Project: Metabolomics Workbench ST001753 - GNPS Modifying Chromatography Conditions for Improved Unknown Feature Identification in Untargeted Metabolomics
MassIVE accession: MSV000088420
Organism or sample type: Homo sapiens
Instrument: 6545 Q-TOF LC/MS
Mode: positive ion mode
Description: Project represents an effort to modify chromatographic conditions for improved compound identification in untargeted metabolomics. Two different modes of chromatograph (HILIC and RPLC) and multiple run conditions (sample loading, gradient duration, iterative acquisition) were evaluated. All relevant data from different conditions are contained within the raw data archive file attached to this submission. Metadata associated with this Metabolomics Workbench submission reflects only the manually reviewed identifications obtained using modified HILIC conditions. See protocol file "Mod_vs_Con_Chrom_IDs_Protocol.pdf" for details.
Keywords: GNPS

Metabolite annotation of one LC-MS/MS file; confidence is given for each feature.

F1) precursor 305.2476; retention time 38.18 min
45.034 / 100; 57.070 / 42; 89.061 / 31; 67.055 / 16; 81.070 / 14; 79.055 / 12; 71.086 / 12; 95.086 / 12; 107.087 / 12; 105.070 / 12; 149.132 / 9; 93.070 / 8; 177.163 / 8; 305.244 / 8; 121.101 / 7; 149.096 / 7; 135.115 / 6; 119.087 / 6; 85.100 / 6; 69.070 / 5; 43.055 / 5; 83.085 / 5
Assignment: Likely formula C20H32O2 ([M+H]+, ion C20H33O2+). (p = 0.91)

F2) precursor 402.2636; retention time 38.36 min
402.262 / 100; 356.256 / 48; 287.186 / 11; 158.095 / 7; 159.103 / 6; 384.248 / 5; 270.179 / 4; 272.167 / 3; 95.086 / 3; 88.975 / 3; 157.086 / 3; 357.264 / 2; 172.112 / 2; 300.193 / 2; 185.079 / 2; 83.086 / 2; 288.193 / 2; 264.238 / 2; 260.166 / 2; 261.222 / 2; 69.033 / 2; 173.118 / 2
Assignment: Likely formula C24H35NO4 ([M+H]+, ion C24H36NO4+). (p = 0.92)

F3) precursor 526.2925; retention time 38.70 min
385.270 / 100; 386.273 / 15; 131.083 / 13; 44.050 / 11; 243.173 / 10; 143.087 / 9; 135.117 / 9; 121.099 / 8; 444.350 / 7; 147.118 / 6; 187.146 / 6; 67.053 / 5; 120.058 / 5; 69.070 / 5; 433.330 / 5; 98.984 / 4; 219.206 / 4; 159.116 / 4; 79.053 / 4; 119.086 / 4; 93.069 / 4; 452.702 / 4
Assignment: Lipid: LPE 22:6 (C27H44NO7P, [M+H]+).

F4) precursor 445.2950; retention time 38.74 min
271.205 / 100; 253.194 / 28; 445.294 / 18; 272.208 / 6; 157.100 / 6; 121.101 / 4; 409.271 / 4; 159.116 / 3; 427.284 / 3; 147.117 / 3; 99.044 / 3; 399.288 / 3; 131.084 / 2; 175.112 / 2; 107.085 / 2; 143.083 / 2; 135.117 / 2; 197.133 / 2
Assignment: Ion formula C27H41O5+; adduct and structure open. (p = 1.00)

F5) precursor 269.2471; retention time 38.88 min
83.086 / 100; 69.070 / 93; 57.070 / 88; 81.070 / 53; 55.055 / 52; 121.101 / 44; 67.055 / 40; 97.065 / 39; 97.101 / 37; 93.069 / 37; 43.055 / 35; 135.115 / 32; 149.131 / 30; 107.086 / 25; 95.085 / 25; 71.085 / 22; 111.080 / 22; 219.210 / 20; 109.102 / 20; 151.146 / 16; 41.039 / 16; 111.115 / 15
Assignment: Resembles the [M+H-H2O]+ spectrum of MG 16:1 (m/z 311.2581); the precursor differs by -C2H2O. That gives C17H33O2+. Treat the relationship as a lead only.

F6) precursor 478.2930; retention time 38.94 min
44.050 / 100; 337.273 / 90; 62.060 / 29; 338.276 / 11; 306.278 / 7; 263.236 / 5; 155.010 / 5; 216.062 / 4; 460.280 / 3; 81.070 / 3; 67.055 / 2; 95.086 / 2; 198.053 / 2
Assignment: Level 3: LPE 18:2 | C23H44NO7P | [M+H]+.

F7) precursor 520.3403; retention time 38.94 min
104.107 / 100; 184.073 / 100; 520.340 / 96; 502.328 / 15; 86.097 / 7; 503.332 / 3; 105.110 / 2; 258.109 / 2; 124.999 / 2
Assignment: Fragments are those of a lysophosphatidylcholine. Mass fits LPC 18:2, C26H50NO7P, as [M+H]+. The chain is known only by its carbons and double bonds.

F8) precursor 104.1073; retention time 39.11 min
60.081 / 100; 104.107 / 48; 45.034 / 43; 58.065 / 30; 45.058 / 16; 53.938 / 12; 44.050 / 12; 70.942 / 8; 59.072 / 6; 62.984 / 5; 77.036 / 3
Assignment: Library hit: Choline; C5H14NO; [M]+; C[N+](C)(C)CCO.

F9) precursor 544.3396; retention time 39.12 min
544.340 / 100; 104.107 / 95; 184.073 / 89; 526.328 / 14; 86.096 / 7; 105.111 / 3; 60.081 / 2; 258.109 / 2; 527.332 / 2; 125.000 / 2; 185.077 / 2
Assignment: Level 3: LPC 20:4 | C28H50NO7P | [M+H]+.

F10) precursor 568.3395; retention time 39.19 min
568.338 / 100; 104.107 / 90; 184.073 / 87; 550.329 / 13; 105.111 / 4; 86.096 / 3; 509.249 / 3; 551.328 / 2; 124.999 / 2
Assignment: LPC 22:6, C30H50NO7P, [M+H]+; lysophosphatidylcholine by its class-specific fragments.

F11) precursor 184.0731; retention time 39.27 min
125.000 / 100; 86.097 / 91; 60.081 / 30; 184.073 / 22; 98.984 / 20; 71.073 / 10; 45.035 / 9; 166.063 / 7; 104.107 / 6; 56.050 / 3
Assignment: Ion formula C5H15NO4P+; adduct and structure open. (p = 1.00)

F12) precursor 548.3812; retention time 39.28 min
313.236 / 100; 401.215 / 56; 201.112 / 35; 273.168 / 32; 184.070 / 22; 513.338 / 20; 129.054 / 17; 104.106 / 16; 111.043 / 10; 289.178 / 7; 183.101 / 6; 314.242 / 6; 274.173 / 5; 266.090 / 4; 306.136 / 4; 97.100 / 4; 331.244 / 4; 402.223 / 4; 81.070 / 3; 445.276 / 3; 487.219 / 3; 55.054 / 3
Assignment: Likely formula C28H50O9 ([M+NH4]+, ion C28H54NO9+). (p = 0.94)

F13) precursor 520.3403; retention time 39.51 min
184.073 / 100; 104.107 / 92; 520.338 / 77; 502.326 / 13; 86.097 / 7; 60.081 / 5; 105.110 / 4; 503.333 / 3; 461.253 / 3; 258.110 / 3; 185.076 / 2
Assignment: [M+H]+ of LPC 18:2, C26H50NO7P (rule-based lipid annotation).

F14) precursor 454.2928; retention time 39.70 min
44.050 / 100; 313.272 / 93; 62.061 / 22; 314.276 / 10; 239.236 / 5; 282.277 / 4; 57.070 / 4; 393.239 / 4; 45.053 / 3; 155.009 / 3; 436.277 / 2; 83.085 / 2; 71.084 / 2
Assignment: Level 3: LPE 16:0 | C21H44NO7P | [M+H]+.

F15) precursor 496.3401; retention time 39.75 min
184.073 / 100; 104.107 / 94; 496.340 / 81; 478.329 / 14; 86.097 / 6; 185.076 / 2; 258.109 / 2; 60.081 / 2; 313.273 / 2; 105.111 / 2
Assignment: [M+H]+ of LPC 16:0, C24H50NO7P (rule-based lipid annotation).

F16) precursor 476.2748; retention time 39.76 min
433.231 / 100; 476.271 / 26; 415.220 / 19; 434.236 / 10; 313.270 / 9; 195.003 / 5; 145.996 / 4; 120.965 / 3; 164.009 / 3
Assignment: C21H44NO7P, seen as [M+Na]+: LPE 16:0. Branching and the place of the chain on the backbone are not determined.

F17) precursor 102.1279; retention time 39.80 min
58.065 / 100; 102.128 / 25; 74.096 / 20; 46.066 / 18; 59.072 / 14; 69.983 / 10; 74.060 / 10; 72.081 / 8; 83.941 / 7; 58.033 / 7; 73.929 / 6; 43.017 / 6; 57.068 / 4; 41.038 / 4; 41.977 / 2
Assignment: Likely formula C6H15N ([M+H]+, ion C6H16N+). (p = 0.93).
Structure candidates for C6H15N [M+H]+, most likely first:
  Triethylamine, CCN(CC)CC, p=0.45
  something else, p=0.55

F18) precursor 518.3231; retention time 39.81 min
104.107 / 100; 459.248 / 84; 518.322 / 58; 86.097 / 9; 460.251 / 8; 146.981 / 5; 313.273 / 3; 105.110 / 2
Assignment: LPC 16:0, C24H50NO7P, [M+Na]+ (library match). Branching and the place of the chain on the backbone are not determined.

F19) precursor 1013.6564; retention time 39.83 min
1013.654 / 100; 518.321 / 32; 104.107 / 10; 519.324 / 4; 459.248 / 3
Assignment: Ion formula C48H100N2NaO14P2+; adduct and structure open. Class: Glycerophospholipids. (p = 0.99)

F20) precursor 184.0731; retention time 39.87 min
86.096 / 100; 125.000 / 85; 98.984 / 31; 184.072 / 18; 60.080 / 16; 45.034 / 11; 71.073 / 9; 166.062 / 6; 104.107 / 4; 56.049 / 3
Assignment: Ion formula C5H15NO4P+; adduct and structure open. (p = 1.00)
